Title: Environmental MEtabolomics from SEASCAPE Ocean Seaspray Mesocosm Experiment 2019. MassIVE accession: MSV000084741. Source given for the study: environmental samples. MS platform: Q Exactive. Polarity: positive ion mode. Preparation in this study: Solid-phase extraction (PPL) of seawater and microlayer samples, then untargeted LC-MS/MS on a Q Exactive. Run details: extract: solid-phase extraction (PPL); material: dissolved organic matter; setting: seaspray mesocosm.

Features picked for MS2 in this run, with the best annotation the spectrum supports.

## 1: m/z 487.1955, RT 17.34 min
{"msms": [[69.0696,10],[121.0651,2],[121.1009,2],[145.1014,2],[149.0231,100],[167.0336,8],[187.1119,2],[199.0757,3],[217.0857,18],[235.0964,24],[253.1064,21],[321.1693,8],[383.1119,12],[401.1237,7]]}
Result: Fragments: 235.0964 C13H15O4+, 149.0231 C8H5O3+. Composition C26H31O9+; not identified further. Confidence 0.94.

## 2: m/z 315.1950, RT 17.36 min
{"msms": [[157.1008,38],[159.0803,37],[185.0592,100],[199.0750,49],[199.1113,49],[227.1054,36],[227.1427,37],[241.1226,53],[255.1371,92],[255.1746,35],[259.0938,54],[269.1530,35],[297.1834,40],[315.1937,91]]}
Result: Main product ions: 255.1371 C17H19O2+, 185.0592 C12H9O2+. Composition C20H27O3+; not identified further. Confidence 0.99.

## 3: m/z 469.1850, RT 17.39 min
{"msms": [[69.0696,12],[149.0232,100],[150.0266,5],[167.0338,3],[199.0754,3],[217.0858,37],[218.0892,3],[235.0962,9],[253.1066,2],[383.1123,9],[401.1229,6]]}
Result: Fragment formulas: 217.0858 C13H13O3+, 149.0232 C8H5O3+. Tentative composition C26H29O8+. Confidence 0.58.

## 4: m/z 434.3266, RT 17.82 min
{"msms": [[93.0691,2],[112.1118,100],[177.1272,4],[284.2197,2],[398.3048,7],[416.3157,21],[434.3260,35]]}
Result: Composition C26H44NO4+; not identified further. Confidence 1.00.

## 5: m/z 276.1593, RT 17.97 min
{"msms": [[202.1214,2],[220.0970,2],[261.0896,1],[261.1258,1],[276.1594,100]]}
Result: Fragment formulas: 220.0970 C12H14NO3+, 202.1214 C13H16NO+. Composition C16H22NO3+; not identified further. Confidence 0.92.

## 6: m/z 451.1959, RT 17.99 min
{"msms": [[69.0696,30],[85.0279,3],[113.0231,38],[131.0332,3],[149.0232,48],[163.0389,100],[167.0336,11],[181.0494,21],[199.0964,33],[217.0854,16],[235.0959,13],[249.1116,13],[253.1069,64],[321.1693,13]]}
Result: Assigned ions: 253.1069 C13H17O5+, 163.0389 C9H7O3+. Composition C23H31O9+; not identified further. Confidence 0.94.

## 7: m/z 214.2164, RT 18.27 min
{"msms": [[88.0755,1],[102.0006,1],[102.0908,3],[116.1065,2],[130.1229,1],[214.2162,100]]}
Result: C13H28NO+; most likely C13H27NO as [M+H]+. No structure assigned. Confidence 0.98.
Possible structures for C13H27NO [M+H]+ (probability): N-methyldodecanamide, CCCCCCCCCCCC(=O)NC (0.13) | Tridecanamide, CCCCCCCCCCCCC(N)=O (0.10) | something else (0.77)

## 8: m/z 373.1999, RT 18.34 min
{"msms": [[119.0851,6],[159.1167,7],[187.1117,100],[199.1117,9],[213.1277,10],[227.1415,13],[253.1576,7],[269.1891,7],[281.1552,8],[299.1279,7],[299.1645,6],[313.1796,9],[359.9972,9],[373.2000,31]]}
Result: Composition C22H29O5+; not identified further. Confidence 0.91.

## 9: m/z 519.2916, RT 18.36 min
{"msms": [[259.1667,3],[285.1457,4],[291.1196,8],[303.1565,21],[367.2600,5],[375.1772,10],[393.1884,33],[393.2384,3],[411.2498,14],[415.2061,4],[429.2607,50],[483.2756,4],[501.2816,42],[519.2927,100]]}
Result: Peaks explained: 501.2816 C27H42NaO7+, 429.2607 C24H38NaO5+. C27H44NaO8+; most likely C27H44O8 as [M+Na]+. No structure assigned. Confidence 0.98.

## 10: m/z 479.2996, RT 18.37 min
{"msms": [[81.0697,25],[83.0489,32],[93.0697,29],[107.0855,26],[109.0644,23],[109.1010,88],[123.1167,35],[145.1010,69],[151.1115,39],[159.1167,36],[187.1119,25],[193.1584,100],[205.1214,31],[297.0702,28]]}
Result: Composition C27H43O7+; not identified further. Confidence 0.97.
Possible structures for C27H42O7 [M+H]+ (probability): CC=CCCC1CC=CC(O)C(C)(C)C(=O)C(C)C=C(C)C2(C)CC(O)CC(O)(CC(=O)O1)O2 (0.07) | 20,21-didehydroacutiphycin, CC=CCCC1CC=C(C)C(O)C(C)(C)C(=O)C(C)C=C(C)C2CC(O)CC(O)(CC(=O)O1)O2 (0.07) | something else (0.86)

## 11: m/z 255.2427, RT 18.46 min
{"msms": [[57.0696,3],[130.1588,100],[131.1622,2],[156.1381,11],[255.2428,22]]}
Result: C15H31N2O+; most likely C15H30N2O as [M+H]+. No structure assigned. Class: Organic carbonic acids and derivatives. Confidence 0.99.
Possible structures for C15H30N2O [M+H]+ (probability): 1,1-dibutyl-3-cyclohexylurea, CCCCN(CCCC)C(=O)NC1CCCCC1 (0.32) | 3-cyclohexyl-1,1-bis(2-methylpropyl)urea, CC(C)CN(CC(C)C)C(=O)NC1CCCCC1 (0.17) | something else (0.51)

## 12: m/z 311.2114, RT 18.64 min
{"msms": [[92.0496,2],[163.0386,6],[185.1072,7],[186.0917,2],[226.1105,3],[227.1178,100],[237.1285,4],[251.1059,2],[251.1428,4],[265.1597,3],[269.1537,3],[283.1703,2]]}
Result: Fragments: 251.1428 C18H19O+, 227.1178 C14H15N2O+, 185.1072 C12H13N2+. Composition C20H27N2O+; not identified further. Confidence 1.00.

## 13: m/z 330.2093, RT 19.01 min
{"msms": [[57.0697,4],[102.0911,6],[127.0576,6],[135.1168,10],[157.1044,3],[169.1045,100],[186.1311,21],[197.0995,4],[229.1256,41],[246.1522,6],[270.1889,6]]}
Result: Fragments: 246.1522 C12H24NO2S+, 229.1256 C12H21O2S+, 186.1311 C10H20NS+, 169.1045 C10H17S+, 135.1168 C10H15+, 127.0576 C7H11S+. C17H32NO3S+; most likely C17H31NO3S as [M+H]+. No structure assigned. Confidence 0.92.

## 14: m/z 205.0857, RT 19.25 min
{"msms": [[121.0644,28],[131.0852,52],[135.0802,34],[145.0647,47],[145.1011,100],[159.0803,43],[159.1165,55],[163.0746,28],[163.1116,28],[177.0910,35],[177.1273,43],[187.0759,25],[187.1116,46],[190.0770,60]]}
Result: Peaks explained: 177.0910 C11H13O2+, 159.0803 C11H11O+, 145.0647 C10H9O+, 131.0852 C10H11+. Composition C12H13O3+; not identified further. Confidence 0.99.

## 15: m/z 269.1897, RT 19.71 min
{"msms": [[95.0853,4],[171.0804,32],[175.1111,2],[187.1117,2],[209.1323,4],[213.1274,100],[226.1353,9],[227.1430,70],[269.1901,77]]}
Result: Composition C19H25O+; not identified further. Confidence 1.00.

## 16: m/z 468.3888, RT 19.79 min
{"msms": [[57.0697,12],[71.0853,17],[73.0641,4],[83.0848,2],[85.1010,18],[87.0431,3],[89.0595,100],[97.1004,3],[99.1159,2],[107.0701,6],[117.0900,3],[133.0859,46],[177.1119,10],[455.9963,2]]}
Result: Fragments: 107.0701 C4H11O3+, 85.1010 C6H13+, 71.0853 C5H11+, 57.0697 C4H9+. C24H54NO7+; most likely C24H50O7 as [M+NH4]+. No structure assigned. Class: Organooxygen compounds. Confidence 0.98.
Possible structures for C24H50O7 [M+NH4]+ (probability): Hexaethylene glycol monododecyl ether, CCCCCCCCCCCCOCCOCCOCCOCCOCCOCCO (0.56) | something else (0.44)

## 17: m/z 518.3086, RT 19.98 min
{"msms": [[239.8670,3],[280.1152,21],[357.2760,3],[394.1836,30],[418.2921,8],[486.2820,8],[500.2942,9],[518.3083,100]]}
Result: C27H45NNaO7+; most likely C27H45NO7 as [M+Na]+. No structure assigned. Confidence 0.94.

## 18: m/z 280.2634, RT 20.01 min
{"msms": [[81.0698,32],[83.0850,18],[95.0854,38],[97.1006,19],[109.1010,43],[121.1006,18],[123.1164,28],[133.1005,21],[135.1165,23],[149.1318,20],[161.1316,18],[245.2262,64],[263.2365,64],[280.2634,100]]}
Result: Composition C18H34NO+; not identified further. Confidence 0.99.

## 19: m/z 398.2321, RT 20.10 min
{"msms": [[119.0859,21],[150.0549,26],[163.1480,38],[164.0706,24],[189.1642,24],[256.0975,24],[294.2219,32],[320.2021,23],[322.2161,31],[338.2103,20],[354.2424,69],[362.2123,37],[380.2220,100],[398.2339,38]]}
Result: Composition C24H32NO4+; not identified further. Confidence 0.99.

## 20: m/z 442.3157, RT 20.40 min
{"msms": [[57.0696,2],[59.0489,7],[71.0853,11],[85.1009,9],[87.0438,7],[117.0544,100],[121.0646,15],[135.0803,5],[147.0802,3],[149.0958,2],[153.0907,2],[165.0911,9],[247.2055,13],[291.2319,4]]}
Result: C24H44NO6+; most likely C24H40O6 as [M+NH4]+. No structure assigned. Class: Phenol ethers. Confidence 0.98.
Possible structures for C24H40O6 [M+NH4]+ (probability): CCCCCCCCCc1ccc(OCCOCCOCCOCC(=O)OC)cc1 (0.43) | CCCCCCC(C)(C)c1ccc(OCCOCCOCCOCC(=O)OC)cc1 (in silico) (0.04) | something else (0.53)

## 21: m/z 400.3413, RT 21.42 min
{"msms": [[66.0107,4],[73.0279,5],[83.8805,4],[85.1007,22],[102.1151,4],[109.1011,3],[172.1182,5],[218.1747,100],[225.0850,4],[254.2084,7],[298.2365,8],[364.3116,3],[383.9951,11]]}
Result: Assigned ions: 298.2365 C17H32NO3+, 218.1747 C11H24NO3+, 85.1007 C6H13+, 73.0279 C3H5O2+. Composition C23H46NO4+; not identified further. Class: Carboxylic acids and derivatives. Confidence 1.00.

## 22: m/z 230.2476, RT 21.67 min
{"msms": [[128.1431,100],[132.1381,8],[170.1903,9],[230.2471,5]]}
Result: Peaks explained: 170.1903 C11H24N+, 132.1381 C7H18NO+, 128.1431 C8H18N+. Composition C14H32NO+; not identified further. Confidence 0.99.

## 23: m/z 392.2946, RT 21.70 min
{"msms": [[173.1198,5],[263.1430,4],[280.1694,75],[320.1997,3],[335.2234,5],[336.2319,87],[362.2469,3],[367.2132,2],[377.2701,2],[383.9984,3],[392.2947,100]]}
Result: Main product ions: 336.2319 C23H30NO+, 280.1694 C19H22NO+, 263.1430 C19H19O+. C27H38NO+; most likely C27H37NO as [M+H]+. No structure assigned. Confidence 0.81.

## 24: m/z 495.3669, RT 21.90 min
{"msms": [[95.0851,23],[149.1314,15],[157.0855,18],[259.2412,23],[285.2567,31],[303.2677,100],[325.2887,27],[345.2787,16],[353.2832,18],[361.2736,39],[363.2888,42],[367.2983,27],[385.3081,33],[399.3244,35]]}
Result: Main product ions: 399.3244 C27H43O2+, 367.2983 C26H39O+, 363.2888 C23H39O3+, 361.2736 C23H37O3+, 303.2677 C21H35O+, 285.2567 C21H33+. C29H51O6+; most likely C29H50O6 as [M+H]+. No structure assigned. Confidence 0.91.

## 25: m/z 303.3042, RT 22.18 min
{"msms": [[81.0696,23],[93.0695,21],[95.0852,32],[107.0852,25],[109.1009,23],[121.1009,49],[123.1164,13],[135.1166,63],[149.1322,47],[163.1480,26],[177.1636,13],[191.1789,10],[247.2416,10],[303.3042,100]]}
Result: Composition C22H39+; not identified further. Confidence 1.00.
